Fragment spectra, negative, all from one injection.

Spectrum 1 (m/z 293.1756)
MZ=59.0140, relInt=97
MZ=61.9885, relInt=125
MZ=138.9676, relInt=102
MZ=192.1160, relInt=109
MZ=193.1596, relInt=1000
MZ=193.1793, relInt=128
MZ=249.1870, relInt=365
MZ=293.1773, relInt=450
Composition C17H25O4-; not identified further. Retention time: 20.5 min. Collision energy 30.
Fragment ions: 293.1773 C17H25O4- precursor; 193.1596 C13H21O- (loss of C4H4O3); 192.1160 C12H16O2-•; 59.0140 C2H3O2-

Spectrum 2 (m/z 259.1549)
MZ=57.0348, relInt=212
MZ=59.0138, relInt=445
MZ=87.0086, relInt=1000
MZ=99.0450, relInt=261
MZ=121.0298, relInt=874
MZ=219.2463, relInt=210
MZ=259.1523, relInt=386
Composition C13H23O5-; not identified further. Retention time: 20.5 min. Collision energy 30.
Fragment ions: 259.1523 C13H23O5- precursor; 121.0298 C7H5O2- (loss of C6H18O3); 99.0450 C5H7O2- (loss of C8H16O3); 87.0086 C3H3O3- (loss of C10H20O2); 59.0138 C2H3O2-; 57.0348 C3H5O-

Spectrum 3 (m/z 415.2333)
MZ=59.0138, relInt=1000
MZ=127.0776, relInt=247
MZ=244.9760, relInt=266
Composition C21H35O8-; not identified further. Retention time: 20.4 min. Collision energy 30.
Fragment ions: 59.0138 C2H3O2-

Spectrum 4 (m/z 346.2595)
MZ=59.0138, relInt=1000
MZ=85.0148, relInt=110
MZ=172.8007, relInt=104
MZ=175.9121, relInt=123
Composition C18H36NO5-; not identified further. Retention time: 20.5 min. Collision energy 30.
Fragment ions: 59.0138 C2H3O2-

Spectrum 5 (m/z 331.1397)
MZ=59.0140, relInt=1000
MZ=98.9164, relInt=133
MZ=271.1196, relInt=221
Composition C15H23O8-; not identified further. Retention time: 20.6 min. Collision energy 30.
Fragment ions: 271.1196 C13H19O6- (loss of C2H4O2); 59.0140 C2H3O2-

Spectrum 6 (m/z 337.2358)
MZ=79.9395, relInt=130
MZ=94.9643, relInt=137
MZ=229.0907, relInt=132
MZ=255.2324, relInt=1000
Composition C18H34NaO4-; not identified further. Another ion of the same compound would help confirm this. Retention time: 20.5 min. Collision energy 30.
Fragment ions: 255.2324 C16H31O2- (loss of C2H3NaO2)

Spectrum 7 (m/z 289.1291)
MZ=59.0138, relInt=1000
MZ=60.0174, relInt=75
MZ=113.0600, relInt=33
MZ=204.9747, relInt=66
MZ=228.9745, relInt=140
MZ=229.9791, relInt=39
Composition C13H21O7-; not identified further. Another ion of the same compound would help confirm this. Retention time: 20.4 min. Collision energy 30.
Fragment ions: 59.0138 C2H3O2-

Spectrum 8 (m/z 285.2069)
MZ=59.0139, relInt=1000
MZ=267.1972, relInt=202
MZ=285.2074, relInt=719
Composition C16H29O4-; not identified further. Retention time: 20.5 min. Collision energy 30.
Fragment ions: 285.2074 C16H29O4- precursor; 267.1972 C16H27O3- (loss of H2O); 59.0139 C2H3O2-

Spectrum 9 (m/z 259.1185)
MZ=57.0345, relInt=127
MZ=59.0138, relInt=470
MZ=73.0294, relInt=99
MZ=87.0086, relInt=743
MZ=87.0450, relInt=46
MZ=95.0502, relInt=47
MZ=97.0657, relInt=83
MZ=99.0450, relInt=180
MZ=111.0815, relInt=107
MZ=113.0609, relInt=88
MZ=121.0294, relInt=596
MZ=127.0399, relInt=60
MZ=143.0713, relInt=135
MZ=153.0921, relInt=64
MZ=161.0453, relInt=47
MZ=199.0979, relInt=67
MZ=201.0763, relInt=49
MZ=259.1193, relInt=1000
Composition C12H19O6-; not identified further. Retention time: 20.4 min. Collision energy 30.
Fragment ions: 259.1193 C12H19O6- precursor; 201.0763 C9H13O5- (loss of C3H6O); 199.0979 C10H15O4- (loss of C2H4O2); 161.0453 C6H9O5- (loss of C6H10O); 153.0921 C9H13O2- (loss of C3H6O4); 143.0713 C7H11O3- (loss of C5H8O3); 127.0399 C6H7O3- (loss of C6H12O3); 121.0294 C7H5O2- (loss of C5H14O4); 113.0609 C6H9O2- (loss of C6H10O4); 111.0815 C7H11O- (loss of C5H8O5); 99.0450 C5H7O2- (loss of C7H12O4); 97.0657 C6H9O- (loss of C6H10O5); 95.0502 C6H7O- (loss of C6H12O5); 87.0450 C4H7O2- (loss of C8H12O4); 87.0086 C3H3O3- (loss of C9H16O3); 73.0294 C3H5O2- (loss of C9H14O4); 59.0138 C2H3O2-; 57.0345 C3H5O-

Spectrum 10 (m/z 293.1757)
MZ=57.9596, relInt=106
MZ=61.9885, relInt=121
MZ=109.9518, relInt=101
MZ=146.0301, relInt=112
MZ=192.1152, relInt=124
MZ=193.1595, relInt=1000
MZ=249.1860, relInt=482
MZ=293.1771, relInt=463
Composition C17H25O4-; not identified further. Retention time: 20.4 min. Collision energy 30.
Fragment ions: 293.1771 C17H25O4- precursor; 249.1860 C16H25O2- (loss of CO2); 193.1595 C13H21O- (loss of C4H4O3); 192.1152 C12H16O2-•

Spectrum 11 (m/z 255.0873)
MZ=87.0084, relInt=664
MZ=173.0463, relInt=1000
Composition C12H15O6-; not identified further. Retention time: 20.4 min. Collision energy 30.
Fragment ions: 173.0463 C7H9O5- (loss of C5H6O); 87.0084 C3H3O3- (loss of C9H12O3)

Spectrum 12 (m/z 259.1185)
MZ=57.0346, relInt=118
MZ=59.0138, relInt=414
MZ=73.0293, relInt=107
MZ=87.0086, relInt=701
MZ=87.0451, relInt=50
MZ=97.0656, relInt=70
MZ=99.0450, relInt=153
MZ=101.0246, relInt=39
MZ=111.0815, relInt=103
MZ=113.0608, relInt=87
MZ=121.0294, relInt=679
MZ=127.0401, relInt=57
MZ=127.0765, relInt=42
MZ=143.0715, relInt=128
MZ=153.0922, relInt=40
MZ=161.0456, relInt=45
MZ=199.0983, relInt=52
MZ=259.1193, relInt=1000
Composition C12H19O6-; not identified further. Retention time: 20.5 min. Collision energy 30.
Fragment ions: 259.1193 C12H19O6- precursor; 199.0983 C10H15O4- (loss of C2H4O2); 161.0456 C6H9O5- (loss of C6H10O); 153.0922 C9H13O2- (loss of C3H6O4); 143.0715 C7H11O3- (loss of C5H8O3); 127.0765 C7H11O2- (loss of C5H8O4); 127.0401 C6H7O3- (loss of C6H12O3); 121.0294 C7H5O2- (loss of C5H14O4); 113.0608 C6H9O2- (loss of C6H10O4); 111.0815 C7H11O- (loss of C5H8O5); 101.0246 C4H5O3- (loss of C8H14O3); 99.0450 C5H7O2- (loss of C7H12O4); 97.0656 C6H9O- (loss of C6H10O5); 87.0451 C4H7O2- (loss of C8H12O4); 87.0086 C3H3O3- (loss of C9H16O3); 73.0293 C3H5O2- (loss of C9H14O4); 59.0138 C2H3O2-; 57.0346 C3H5O-

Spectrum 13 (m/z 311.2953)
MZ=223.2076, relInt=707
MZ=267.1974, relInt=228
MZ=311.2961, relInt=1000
Composition C20H39O2-; not identified further. Retention time: 20.4 min. Collision energy 30.
Fragment ions: 311.2961 C20H39O2- precursor; 223.2076 C15H27O- (loss of C5H12O)

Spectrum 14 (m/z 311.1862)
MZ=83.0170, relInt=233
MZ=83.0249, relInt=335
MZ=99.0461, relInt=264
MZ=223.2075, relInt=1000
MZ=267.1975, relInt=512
Composition C17H27O5-; not identified further. Retention time: 20.4 min. Collision energy 30.
Fragment ions: 223.2075 C15H27O- (loss of C2O4); 99.0461 C5H7O2-

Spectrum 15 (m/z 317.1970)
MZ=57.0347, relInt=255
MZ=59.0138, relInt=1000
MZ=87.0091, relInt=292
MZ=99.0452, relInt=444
Composition C16H29O6-; not identified further. Retention time: 20.5 min. Collision energy 30.
Fragment ions: 99.0452 C5H7O2-; 87.0091 C3H3O3-; 59.0138 C2H3O2-; 57.0347 C3H5O-

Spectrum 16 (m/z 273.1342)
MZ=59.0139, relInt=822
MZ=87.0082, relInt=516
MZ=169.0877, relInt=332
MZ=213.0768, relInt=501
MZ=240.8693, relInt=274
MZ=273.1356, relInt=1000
Composition C13H21O6-; not identified further. Retention time: 20.5 min. Collision energy 30.
Fragment ions: 273.1356 C13H21O6- precursor; 213.0768 C10H13O5- (loss of C3H8O); 169.0877 C9H13O3- (loss of C4H8O3); 87.0082 C3H3O3- (loss of C10H18O3); 59.0139 C2H3O2-

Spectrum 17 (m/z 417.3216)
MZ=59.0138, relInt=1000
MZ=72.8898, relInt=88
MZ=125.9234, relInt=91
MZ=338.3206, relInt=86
Composition C23H45O6-; not identified further. Retention time: 20.4 min. Collision energy 30.
Fragment ions: 59.0138 C2H3O2-

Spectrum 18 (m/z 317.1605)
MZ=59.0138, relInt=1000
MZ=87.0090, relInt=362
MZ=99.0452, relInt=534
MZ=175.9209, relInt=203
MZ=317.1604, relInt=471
Composition C15H25O7-; not identified further. Retention time: 20.5 min. Collision energy 30.
Fragment ions: 317.1604 C15H25O7- precursor; 99.0452 C5H7O2-; 87.0090 C3H3O3-; 59.0138 C2H3O2-

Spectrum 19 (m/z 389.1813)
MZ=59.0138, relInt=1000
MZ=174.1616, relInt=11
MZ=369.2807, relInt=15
Composition C18H29O9-; not identified further. Retention time: 20.5 min. Collision energy 30.
Fragment ions: 59.0138 C2H3O2-

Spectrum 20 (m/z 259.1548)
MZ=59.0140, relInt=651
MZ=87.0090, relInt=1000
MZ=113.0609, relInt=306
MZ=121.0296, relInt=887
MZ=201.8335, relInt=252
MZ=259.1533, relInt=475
Composition C13H23O5-; not identified further. Retention time: 20.4 min. Collision energy 30.
Fragment ions: 259.1533 C13H23O5- precursor; 121.0296 C7H5O2- (loss of C6H18O3); 113.0609 C6H9O2- (loss of C7H14O3); 87.0090 C3H3O3- (loss of C10H20O2); 59.0140 C2H3O2-

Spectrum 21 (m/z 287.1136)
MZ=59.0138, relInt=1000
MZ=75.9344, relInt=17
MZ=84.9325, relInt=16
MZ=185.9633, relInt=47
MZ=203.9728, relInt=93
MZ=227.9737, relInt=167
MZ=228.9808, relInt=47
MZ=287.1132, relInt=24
Composition C13H19O7-; not identified further. May be an in-source fragment. Retention time: 20.5 min. Collision energy 30.
Fragment ions: 287.1132 C13H19O7- precursor; 59.0138 C2H3O2-

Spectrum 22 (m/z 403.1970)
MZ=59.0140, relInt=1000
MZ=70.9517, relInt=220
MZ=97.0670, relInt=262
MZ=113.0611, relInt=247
Composition C19H31O9-; not identified further. Retention time: 20.5 min. Collision energy 30.
Fragment ions: 113.0611 C6H9O2-; 59.0140 C2H3O2-

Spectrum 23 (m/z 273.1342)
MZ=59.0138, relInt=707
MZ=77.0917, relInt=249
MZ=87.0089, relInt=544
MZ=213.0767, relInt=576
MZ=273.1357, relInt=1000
Composition C13H21O6-; not identified further. Retention time: 20.4 min. Collision energy 30.
Fragment ions: 273.1357 C13H21O6- precursor; 213.0767 C10H13O5- (loss of C3H8O); 87.0089 C3H3O3- (loss of C10H18O3); 59.0138 C2H3O2-

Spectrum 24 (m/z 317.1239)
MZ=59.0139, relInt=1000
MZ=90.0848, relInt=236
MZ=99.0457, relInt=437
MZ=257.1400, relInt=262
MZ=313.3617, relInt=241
Composition C14H21O8-; not identified further. Retention time: 20.5 min. Collision energy 30.
Fragment ions: 99.0457 C5H7O2-; 59.0139 C2H3O2-

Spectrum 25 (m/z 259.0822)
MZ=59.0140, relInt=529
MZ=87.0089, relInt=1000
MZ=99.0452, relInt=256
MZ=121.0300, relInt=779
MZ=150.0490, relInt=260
Composition C11H15O7-; not identified further. Retention time: 20.4 min. Collision energy 30.
Fragment ions: 121.0300 C7H5O2- (loss of C4H10O5); 99.0452 C5H7O2- (loss of C6H8O5); 87.0089 C3H3O3- (loss of C8H12O4); 59.0140 C2H3O2-

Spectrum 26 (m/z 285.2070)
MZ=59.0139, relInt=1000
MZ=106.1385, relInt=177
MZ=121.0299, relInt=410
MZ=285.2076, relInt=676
Composition C16H29O4-; not identified further. Retention time: 20.4 min. Collision energy 30.
Fragment ions: 285.2076 C16H29O4- precursor; 121.0299 C7H5O2- (loss of C9H24O2); 59.0139 C2H3O2-

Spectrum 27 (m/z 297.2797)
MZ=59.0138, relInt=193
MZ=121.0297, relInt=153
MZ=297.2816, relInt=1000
Composition C19H37O2-; not identified further. Retention time: 20.3 min. Collision energy 30.
Fragment ions: 297.2816 C19H37O2- precursor; 59.0138 C2H3O2-

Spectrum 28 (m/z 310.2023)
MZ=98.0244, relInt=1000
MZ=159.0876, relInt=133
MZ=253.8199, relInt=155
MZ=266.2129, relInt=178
Composition C17H28NO4-; not identified further. Retention time: 20.4 min. Collision energy 30.
Fragment ions: 266.2129 C16H28NO2- (loss of CO2); 98.0244 C4H4NO2-

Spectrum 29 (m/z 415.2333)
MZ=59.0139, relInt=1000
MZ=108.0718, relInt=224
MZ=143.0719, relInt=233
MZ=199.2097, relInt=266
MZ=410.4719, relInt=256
Composition C21H35O8-; not identified further. Retention time: 20.6 min. Collision energy 30.
Fragment ions: 143.0719 C7H11O3-; 59.0139 C2H3O2-

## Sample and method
MS platform: Thermo Orbitrap ID-X Tribrid
Method: negative mode lipidomics, C18
Run type: pooled QC
Sample: chromatography: Reversed phase; Thermo Accucore Vanquish C18+ UHPLC (100 x 2.1mm, 1.5um); material: Worms
Project: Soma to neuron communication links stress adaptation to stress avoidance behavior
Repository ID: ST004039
